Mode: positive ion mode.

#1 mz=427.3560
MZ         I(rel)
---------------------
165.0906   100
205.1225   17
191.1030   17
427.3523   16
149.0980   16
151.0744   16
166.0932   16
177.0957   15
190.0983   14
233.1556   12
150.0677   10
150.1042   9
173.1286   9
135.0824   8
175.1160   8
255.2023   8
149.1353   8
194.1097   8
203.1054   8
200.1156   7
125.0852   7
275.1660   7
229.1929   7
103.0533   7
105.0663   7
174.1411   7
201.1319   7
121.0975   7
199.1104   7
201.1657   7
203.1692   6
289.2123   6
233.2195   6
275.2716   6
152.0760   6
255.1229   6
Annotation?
The ion is C29H47O2+. Likely class: Prenol lipids. RT = 585 s.
Peaks:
m/z 427.3523 C29H47O2+ precursor
m/z 275.2716 C20H35+
m/z 233.1556 C15H21O2+
m/z 229.1929 C17H25+
m/z 205.1225 C13H17O2+
m/z 203.1054 C13H15O2+
m/z 199.1104 C14H15O+
m/z 165.0906 C10H13O2+
m/z 151.0744 C9H11O2+
m/z 103.0533 C8H7+

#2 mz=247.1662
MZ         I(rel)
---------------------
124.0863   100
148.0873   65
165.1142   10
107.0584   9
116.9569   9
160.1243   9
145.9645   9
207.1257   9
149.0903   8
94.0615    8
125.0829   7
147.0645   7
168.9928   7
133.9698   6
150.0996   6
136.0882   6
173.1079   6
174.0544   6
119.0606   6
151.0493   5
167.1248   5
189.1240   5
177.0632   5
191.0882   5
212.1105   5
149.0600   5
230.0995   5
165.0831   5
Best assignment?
The ion is C12H19N6+. RT = 858 s.
Peaks:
m/z 165.1142 C8H13N4+
m/z 148.0873 C8H10N3+
m/z 136.0882 C7H10N3+
m/z 125.0829 C5H9N4+
m/z 124.0863 C6H10N3+
m/z 119.0606 C7H7N2+

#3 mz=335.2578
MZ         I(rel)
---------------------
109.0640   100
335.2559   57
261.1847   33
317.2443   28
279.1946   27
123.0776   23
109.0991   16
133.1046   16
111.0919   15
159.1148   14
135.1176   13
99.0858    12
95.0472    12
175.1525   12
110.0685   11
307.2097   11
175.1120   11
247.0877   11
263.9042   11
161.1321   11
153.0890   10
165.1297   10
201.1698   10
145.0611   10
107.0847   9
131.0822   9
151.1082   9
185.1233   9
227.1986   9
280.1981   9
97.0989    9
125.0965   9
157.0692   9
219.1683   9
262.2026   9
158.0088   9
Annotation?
The ion is C21H35O3+. RT = 569 s.
Peaks:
m/z 335.2559 C21H35O3+ precursor
m/z 317.2443 C21H33O2+
m/z 279.1946 C17H27O3+
m/z 261.1847 C17H25O2+
m/z 227.1986 C14H27O2+
m/z 175.1120 C12H15O+
m/z 161.1321 C12H17+
m/z 135.1176 C10H15+
m/z 125.0965 C8H13O+
m/z 109.0640 C7H9O+
m/z 107.0847 C8H11+

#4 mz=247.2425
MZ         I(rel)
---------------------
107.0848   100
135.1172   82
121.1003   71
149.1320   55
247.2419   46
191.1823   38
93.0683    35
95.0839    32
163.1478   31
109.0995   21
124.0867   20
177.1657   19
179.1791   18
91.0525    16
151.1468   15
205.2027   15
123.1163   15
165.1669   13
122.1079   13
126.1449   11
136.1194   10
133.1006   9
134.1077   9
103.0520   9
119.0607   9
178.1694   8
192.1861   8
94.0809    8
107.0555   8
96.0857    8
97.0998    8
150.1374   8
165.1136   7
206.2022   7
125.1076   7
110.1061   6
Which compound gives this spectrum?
The ion is C18H31+. RT = 489 s.
Peaks:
m/z 247.2419 C18H31+ precursor
m/z 179.1791 C13H23+
m/z 163.1478 C12H19+
m/z 151.1468 C11H19+
m/z 149.1320 C11H17+
m/z 135.1172 C10H15+
m/z 133.1006 C10H13+
m/z 123.1163 C9H15+
m/z 121.1003 C9H13+
m/z 109.0995 C8H13+
m/z 107.0848 C8H11+
m/z 97.0998 C7H13+
m/z 95.0839 C7H11+
m/z 93.0683 C7H9+
m/z 91.0525 C7H7+

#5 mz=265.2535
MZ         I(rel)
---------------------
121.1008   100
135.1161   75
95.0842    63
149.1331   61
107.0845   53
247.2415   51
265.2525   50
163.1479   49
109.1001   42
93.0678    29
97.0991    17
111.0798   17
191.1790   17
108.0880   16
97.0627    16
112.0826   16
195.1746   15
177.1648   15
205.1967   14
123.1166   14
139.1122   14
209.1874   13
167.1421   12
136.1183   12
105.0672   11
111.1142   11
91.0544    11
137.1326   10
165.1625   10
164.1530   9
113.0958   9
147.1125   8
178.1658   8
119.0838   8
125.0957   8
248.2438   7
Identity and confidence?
Ion formula probably C18H33O+. RT = 489 s.
Peaks:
m/z 265.2525 C18H33O+ precursor
m/z 247.2415 C18H31+
m/z 205.1967 C15H25+
m/z 195.1746 C13H23O+
m/z 191.1790 C14H23+
m/z 177.1648 C13H21+
m/z 167.1421 C11H19O+
m/z 165.1625 C12H21+
m/z 163.1479 C12H19+
m/z 149.1331 C11H17+
m/z 139.1122 C9H15O+
m/z 137.1326 C10H17+
m/z 135.1161 C10H15+
m/z 125.0957 C8H13O+
m/z 123.1166 C9H15+
m/z 121.1008 C9H13+
m/z 119.0838 C9H11+
m/z 113.0958 C7H13O+
m/z 111.0798 C7H11O+
m/z 109.1001 C8H13+
m/z 107.0845 C8H11+
m/z 95.0842 C7H11+
m/z 91.0544 C7H7+

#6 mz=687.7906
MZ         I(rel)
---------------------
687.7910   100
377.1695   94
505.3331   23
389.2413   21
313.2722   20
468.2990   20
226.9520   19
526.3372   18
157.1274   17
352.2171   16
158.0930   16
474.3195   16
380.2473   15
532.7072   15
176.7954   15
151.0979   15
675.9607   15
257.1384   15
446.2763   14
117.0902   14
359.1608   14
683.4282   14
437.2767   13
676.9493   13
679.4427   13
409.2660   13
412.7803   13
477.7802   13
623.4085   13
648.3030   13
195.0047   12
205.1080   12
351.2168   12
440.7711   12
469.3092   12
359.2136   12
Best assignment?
No confident match or formula. RT = 754 s

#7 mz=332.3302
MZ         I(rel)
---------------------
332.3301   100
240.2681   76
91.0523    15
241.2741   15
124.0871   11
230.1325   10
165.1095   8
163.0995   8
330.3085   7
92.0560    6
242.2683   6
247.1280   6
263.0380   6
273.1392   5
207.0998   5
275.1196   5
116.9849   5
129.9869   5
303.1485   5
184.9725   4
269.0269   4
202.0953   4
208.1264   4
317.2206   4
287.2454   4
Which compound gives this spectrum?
Benzyl-dimethyl-tetradecylammonium, CCCCCCCCCCCCCC[N+](C)(C)Cc1ccccc1 or a close isomer (C23H42N, [M]+). Likely class: Benzene and substituted derivatives. RT = 928 s.
Candidates, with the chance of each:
Benzyl-dimethyl-tetradecylammonium, CCCCCCCCCCCCCC[N+](C)(C)Cc1ccccc1 as [M]+: 0.34
N-benzylhexadecan-1-amine, CCCCCCCCCCCCCCCCNCc1ccccc1 as [M+H]+: 0.04
something else: 0.62
Peaks:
m/z 332.3301 C23H42N+ precursor
m/z 240.2681 C16H34N+

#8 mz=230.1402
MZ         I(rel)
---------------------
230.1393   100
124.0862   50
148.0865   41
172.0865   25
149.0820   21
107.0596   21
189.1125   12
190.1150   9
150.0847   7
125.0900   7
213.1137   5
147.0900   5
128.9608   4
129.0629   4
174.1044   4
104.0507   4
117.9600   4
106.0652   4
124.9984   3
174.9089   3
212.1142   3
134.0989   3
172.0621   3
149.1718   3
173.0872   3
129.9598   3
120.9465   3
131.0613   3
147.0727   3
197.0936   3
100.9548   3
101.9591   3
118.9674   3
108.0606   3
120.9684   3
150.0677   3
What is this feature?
The ion is C12H16N5+. Likely class: Diazines. RT = 989 s.
Peaks:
m/z 230.1393 C12H16N5+ precursor
m/z 213.1137 C12H13N4+
m/z 189.1125 C10H13N4+
m/z 172.0865 C10H10N3+
m/z 172.0621 C8H6N5+
m/z 149.0820 C7H9N4+
m/z 148.0865 C8H10N3+
m/z 147.0900 C9H11N2+
m/z 131.0613 C8H7N2+
m/z 124.0862 C6H10N3+
m/z 107.0596 C6H7N2+
m/z 106.0652 C7H8N+
m/z 104.0507 C7H6N+

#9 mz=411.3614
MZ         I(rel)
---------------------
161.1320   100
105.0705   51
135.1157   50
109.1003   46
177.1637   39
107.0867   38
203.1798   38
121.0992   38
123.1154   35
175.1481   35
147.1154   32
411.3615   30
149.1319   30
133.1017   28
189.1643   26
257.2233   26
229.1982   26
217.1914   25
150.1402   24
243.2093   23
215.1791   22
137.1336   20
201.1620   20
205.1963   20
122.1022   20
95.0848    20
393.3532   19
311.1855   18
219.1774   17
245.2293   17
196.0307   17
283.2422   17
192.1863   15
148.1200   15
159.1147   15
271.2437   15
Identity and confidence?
The ion is C29H47O+. RT = 552 s.
Peaks:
m/z 411.3615 C29H47O+ precursor
m/z 393.3532 C29H45+
m/z 283.2422 C21H31+
m/z 271.2437 C20H31+
m/z 243.2093 C18H27+
m/z 215.1791 C16H23+
m/z 205.1963 C15H25+
m/z 203.1798 C15H23+
m/z 201.1620 C15H21+
m/z 189.1643 C14H21+
m/z 177.1637 C13H21+
m/z 175.1481 C13H19+
m/z 161.1320 C12H17+
m/z 149.1319 C11H17+
m/z 147.1154 C11H15+
m/z 137.1336 C10H17+
m/z 135.1157 C10H15+
m/z 133.1017 C10H13+
m/z 123.1154 C9H15+
m/z 109.1003 C8H13+
m/z 107.0867 C8H11+
m/z 105.0705 C8H9+
m/z 95.0848 C7H11+

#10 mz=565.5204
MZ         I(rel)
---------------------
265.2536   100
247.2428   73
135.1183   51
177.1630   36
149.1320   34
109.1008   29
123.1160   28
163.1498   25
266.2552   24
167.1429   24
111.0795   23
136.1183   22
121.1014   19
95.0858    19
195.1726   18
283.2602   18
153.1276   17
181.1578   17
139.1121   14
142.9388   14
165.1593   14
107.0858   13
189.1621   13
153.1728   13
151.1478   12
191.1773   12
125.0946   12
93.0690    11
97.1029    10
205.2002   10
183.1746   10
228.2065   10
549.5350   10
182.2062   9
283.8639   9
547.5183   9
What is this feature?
The ion is C36H69O4+. Likely class: Fatty Acyls. RT = 621 s.
Peaks:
m/z 283.2602 C18H35O2+
m/z 265.2536 C18H33O+
m/z 247.2428 C18H31+
m/z 195.1726 C13H23O+
m/z 191.1773 C14H23+
m/z 189.1621 C14H21+
m/z 183.1746 C12H23O+
m/z 181.1578 C12H21O+
m/z 177.1630 C13H21+
m/z 167.1429 C11H19O+
m/z 153.1276 C10H17O+
m/z 151.1478 C11H19+
m/z 149.1320 C11H17+
m/z 139.1121 C9H15O+
m/z 135.1183 C10H15+
m/z 125.0946 C8H13O+
m/z 123.1160 C9H15+
m/z 121.1014 C9H13+
m/z 111.0795 C7H11O+
m/z 109.1008 C8H13+
m/z 107.0858 C8H11+
m/z 95.0858 C7H11+
m/z 93.0690 C7H9+

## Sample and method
Source: Homo sapiens
Acquired on: maXis
Method: organic extract, maXis
Material: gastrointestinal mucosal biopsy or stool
Title: Human dataset
Keywords: Human, Gastrointestinal tract
